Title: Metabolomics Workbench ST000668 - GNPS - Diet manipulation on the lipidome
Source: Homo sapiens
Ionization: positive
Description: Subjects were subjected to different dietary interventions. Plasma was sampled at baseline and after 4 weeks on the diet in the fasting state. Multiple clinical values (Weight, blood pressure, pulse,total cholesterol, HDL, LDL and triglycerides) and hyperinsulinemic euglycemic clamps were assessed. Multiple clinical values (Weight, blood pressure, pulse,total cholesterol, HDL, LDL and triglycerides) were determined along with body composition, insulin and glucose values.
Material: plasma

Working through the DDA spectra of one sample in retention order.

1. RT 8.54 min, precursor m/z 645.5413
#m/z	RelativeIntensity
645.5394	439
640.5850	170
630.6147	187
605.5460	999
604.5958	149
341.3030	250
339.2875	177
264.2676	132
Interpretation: Likely formula C39H74O5 ([M+Na]+, ion C39H74NaO5+). Class: Glycerolipids.
Annotated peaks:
  m/z 645.5394 C39H74NaO5+ (precursor)
  m/z 341.3030 C21H41O3+

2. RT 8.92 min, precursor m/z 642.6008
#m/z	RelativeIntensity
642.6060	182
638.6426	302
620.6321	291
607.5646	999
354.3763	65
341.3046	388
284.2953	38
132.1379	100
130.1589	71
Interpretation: Ion formula C39H80NO5+; adduct and structure open. Class: Glycerolipids.
Annotated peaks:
  m/z 642.6060 C39H80NO5+ (precursor)
  m/z 607.5646 C39H75O4+ (H2O + NH3 lost)
  m/z 341.3046 C21H41O3+

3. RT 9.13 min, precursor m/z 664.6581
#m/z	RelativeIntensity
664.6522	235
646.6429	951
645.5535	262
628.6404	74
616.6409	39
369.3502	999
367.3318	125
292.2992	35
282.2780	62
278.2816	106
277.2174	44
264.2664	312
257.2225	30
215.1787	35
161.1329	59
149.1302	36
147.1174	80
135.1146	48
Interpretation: ceramide; Cer 43:1;O2; C43H85NO3; [M+H]+.
Annotated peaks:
  m/z 664.6522 C43H86NO3+ (precursor)
  m/z 646.6429 C43H84NO2+ (H2O lost)
  m/z 628.6404 C43H82NO+ (2 H2O lost)
  m/z 282.2780 C18H36NO+
  m/z 278.2816 C19H36N+
  m/z 277.2174 C18H29O2+
  m/z 264.2664 C18H34N+
  m/z 161.1329 C12H17+
  m/z 147.1174 C11H15+

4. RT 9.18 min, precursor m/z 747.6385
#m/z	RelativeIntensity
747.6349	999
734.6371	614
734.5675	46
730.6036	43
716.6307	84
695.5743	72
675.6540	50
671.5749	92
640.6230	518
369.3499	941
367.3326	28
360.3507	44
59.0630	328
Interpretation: Ion formula C49H83N2O3+; adduct and structure open. This ion alone may not settle the call.
Annotated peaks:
  m/z 747.6349 C49H83N2O3+ (precursor)
  m/z 675.6540 C47H83N2+ (C2O3 lost)
  m/z 671.5749 C47H75O2+ (C2H8N2O lost)

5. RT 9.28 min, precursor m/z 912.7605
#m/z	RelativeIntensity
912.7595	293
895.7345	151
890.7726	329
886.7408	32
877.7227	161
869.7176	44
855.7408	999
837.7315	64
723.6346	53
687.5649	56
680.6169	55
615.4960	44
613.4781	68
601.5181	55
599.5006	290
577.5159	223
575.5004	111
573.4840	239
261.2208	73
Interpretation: Ion formula C55H103NNaO7+; adduct and structure open. This ion alone may not settle the call.
Annotated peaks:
  m/z 912.7595 C55H103NNaO7+ (precursor)
  m/z 895.7345 C55H100NaO7+ (NH3 lost)
  m/z 869.7176 C53H98NaO7+ (C2H5N lost)
  m/z 613.4781 C37H66NaO5+
  m/z 261.2208 C18H29O+

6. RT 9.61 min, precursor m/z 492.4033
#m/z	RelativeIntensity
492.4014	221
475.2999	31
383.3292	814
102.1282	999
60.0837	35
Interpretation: Ion formula C30H54NO4+; adduct and structure open.
Annotated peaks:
  m/z 492.4014 C30H54NO4+ (precursor)
  m/z 383.3292 C27H43O+

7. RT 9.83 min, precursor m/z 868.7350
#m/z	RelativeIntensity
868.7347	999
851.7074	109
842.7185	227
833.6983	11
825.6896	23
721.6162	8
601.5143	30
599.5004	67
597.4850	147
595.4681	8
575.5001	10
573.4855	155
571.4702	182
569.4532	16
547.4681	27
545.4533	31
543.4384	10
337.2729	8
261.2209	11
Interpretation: Ion formula C55H98NO6+; adduct and structure open. Class: Glycerolipids.
Annotated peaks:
  m/z 868.7347 C55H98NO6+ (precursor)
  m/z 851.7074 C55H95O6+ (NH3 lost)
  m/z 842.7185 C53H96NO6+ (C2H2 lost)
  m/z 833.6983 C55H93O5+ (H2O + NH3 lost)
  m/z 825.6896 C53H93O6+ (C2H5N lost)
  m/z 601.5143 C39H69O4+
  m/z 599.5004 C39H67O4+
  m/z 597.4850 C39H65O4+
  m/z 575.5001 C37H67O4+
  m/z 573.4855 C37H65O4+
  m/z 571.4702 C37H63O4+
  m/z 569.4532 C37H61O4+
  m/z 547.4681 C35H63O4+
  m/z 545.4533 C35H61O4+
  m/z 543.4384 C35H59O4+
  m/z 261.2209 C18H29O+

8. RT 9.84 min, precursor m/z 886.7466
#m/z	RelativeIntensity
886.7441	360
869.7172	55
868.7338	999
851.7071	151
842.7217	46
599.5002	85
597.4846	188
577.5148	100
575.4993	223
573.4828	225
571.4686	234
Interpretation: Ion formula C55H100NO7+; adduct and structure open. Class: Glycerolipids.
Annotated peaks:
  m/z 886.7441 C55H100NO7+ (precursor)
  m/z 869.7172 C55H97O7+ (NH3 lost)
  m/z 868.7338 C55H98NO6+ (H2O lost)
  m/z 851.7071 C55H95O6+ (H2O + NH3 lost)
  m/z 842.7217 C53H96NO6+ (C2H4O lost)
  m/z 599.5002 C39H67O4+
  m/z 597.4846 C39H65O4+
  m/z 577.5148 C37H69O4+
  m/z 575.4993 C37H67O4+
  m/z 573.4828 C37H65O4+
  m/z 571.4686 C37H63O4+

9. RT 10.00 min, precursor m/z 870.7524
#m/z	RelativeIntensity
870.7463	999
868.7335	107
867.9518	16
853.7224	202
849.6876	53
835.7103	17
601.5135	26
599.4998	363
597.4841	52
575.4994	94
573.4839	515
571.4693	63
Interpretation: Ion formula C55H100NO6+; adduct and structure open. Class: Glycerolipids.
Annotated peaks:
  m/z 870.7463 C55H100NO6+ (precursor)
  m/z 853.7224 C55H97O6+ (NH3 lost)
  m/z 601.5135 C39H69O4+
  m/z 599.4998 C39H67O4+
  m/z 597.4841 C39H65O4+
  m/z 575.4994 C37H67O4+
  m/z 573.4839 C37H65O4+
  m/z 571.4693 C37H63O4+

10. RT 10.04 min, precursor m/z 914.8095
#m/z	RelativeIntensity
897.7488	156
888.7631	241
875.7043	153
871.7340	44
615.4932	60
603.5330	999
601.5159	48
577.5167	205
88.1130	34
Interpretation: Likely formula C58H104O6 ([M+NH4]+, ion C58H108NO6+). Class: Glycerolipids.
Annotated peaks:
  m/z 615.4932 C39H67O5+
  m/z 603.5330 C39H71O4+
  m/z 601.5159 C39H69O4+
  m/z 577.5167 C37H69O4+

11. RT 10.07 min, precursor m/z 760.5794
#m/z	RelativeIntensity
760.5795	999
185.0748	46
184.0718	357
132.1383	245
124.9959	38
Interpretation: Ion formula C42H83NO8P+; adduct and structure open. Class: Glycerophospholipids.
Annotated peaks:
  m/z 760.5795 C42H83NO8P+ (precursor)
  m/z 184.0718 C5H15NO4P+
  m/z 132.1383 C7H18NO+

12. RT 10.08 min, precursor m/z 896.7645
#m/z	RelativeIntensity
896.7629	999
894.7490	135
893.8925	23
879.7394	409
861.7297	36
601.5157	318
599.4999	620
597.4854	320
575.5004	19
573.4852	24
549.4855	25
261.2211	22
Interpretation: Ion formula C57H102NO6+; adduct and structure open. Class: Glycerolipids.
Annotated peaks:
  m/z 896.7629 C57H102NO6+ (precursor)
  m/z 879.7394 C57H99O6+ (NH3 lost)
  m/z 861.7297 C57H97O5+ (H2O + NH3 lost)
  m/z 601.5157 C39H69O4+
  m/z 599.4999 C39H67O4+
  m/z 597.4854 C39H65O4+
  m/z 549.4855 C35H65O4+

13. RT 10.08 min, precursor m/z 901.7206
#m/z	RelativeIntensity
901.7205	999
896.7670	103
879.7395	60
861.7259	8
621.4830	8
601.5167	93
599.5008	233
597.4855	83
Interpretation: Likely formula C57H98O6 ([M+Na]+, ion C57H98NaO6+). Class: Glycerolipids.

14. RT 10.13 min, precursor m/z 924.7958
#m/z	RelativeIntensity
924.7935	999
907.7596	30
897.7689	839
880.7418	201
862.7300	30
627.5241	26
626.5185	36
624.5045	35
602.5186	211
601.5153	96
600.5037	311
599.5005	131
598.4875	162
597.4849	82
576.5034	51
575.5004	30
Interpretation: Ion formula C59H106NO6+; adduct and structure open. Class: Glycerolipids.
Annotated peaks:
  m/z 924.7935 C59H106NO6+ (precursor)
  m/z 880.7418 C56H98NO6+ (C3H8 lost)
  m/z 626.5185 C40H68NO4+
  m/z 601.5153 C39H69O4+
  m/z 599.5005 C39H67O4+
  m/z 597.4849 C39H65O4+

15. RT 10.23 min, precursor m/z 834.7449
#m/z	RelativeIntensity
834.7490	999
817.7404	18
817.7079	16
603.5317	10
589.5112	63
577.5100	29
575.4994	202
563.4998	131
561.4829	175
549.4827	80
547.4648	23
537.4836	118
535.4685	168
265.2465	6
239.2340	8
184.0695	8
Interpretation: Likely formula C52H96O6 ([M+NH4]+, ion C52H100NO6+). Class: Glycerolipids.
Annotated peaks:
  m/z 834.7490 C52H100NO6+ (precursor)
  m/z 603.5317 C39H71O4+
  m/z 575.4994 C37H67O4+
  m/z 563.4998 C36H67O4+
  m/z 561.4829 C36H65O4+
  m/z 549.4827 C35H65O4+
  m/z 537.4836 C34H65O4+
  m/z 535.4685 C34H63O4+

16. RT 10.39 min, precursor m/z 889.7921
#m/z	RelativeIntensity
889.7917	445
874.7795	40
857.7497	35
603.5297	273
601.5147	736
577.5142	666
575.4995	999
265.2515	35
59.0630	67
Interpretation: Ion formula C55H105N2O6+; adduct and structure open. This ion alone may not settle the call.

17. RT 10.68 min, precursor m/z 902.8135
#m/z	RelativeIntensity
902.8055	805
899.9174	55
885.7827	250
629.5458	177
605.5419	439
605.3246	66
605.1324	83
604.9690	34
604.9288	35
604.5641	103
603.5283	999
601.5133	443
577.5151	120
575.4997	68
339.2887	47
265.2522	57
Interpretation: The ion is best explained as C57H108NO6+.
Annotated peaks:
  m/z 902.8055 C57H108NO6+ (precursor)
  m/z 885.7827 C57H105O6+ (NH3 lost)
  m/z 629.5458 C41H73O4+
  m/z 604.5641 C39H74NO3+
  m/z 601.5133 C39H69O4+
  m/z 577.5151 C37H69O4+
  m/z 575.4997 C37H67O4+
  m/z 339.2887 C21H39O3+
  m/z 265.2522 C18H33O+

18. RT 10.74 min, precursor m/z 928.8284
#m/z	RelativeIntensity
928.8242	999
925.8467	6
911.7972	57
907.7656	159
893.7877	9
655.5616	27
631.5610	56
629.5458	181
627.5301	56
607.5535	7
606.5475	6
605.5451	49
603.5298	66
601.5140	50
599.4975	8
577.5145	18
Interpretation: [M+NH4]+ of TG 56:4, C59H106O6 (rule-based lipid annotation).
Annotated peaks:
  m/z 928.8242 C59H110NO6+ (precursor)
  m/z 911.7972 C59H107O6+ (NH3 lost)
  m/z 893.7877 C59H105O5+ (H2O + NH3 lost)
  m/z 655.5616 C43H75O4+
  m/z 631.5610 C41H75O4+
  m/z 629.5458 C41H73O4+
  m/z 627.5301 C41H71O4+
  m/z 605.5451 C39H73O4+
  m/z 603.5298 C39H71O4+
  m/z 601.5140 C39H69O4+
  m/z 599.4975 C39H67O4+
  m/z 577.5145 C37H69O4+

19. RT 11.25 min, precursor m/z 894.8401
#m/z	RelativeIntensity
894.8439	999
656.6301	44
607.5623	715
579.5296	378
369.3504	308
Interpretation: Likely formula C56H108O6 ([M+NH4]+, ion C56H112NO6+). Class: Glycerolipids.
Annotated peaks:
  m/z 894.8439 C56H112NO6+ (precursor)
  m/z 607.5623 C39H75O4+
  m/z 579.5296 C37H71O4+
  m/z 369.3504 C27H45+

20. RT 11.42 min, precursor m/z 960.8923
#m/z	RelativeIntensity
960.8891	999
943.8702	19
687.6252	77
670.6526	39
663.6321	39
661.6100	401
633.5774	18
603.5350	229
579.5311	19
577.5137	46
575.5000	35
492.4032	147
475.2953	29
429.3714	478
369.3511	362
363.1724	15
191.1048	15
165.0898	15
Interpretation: Ion formula C61H118NO6+; adduct and structure open. Class: Glycerolipids.
Annotated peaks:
  m/z 960.8891 C61H118NO6+ (precursor)
  m/z 943.8702 C61H115O6+ (NH3 lost)
  m/z 687.6252 C45H83O4+
  m/z 670.6526 C45H84NO2+
  m/z 663.6321 C43H83O4+
  m/z 661.6100 C43H81O4+
  m/z 603.5350 C39H71O4+
  m/z 579.5311 C37H71O4+
  m/z 577.5137 C37H69O4+
  m/z 575.5000 C37H67O4+
  m/z 492.4032 C30H54NO4+
  m/z 429.3714 C29H49O2+
  m/z 369.3511 C27H45+
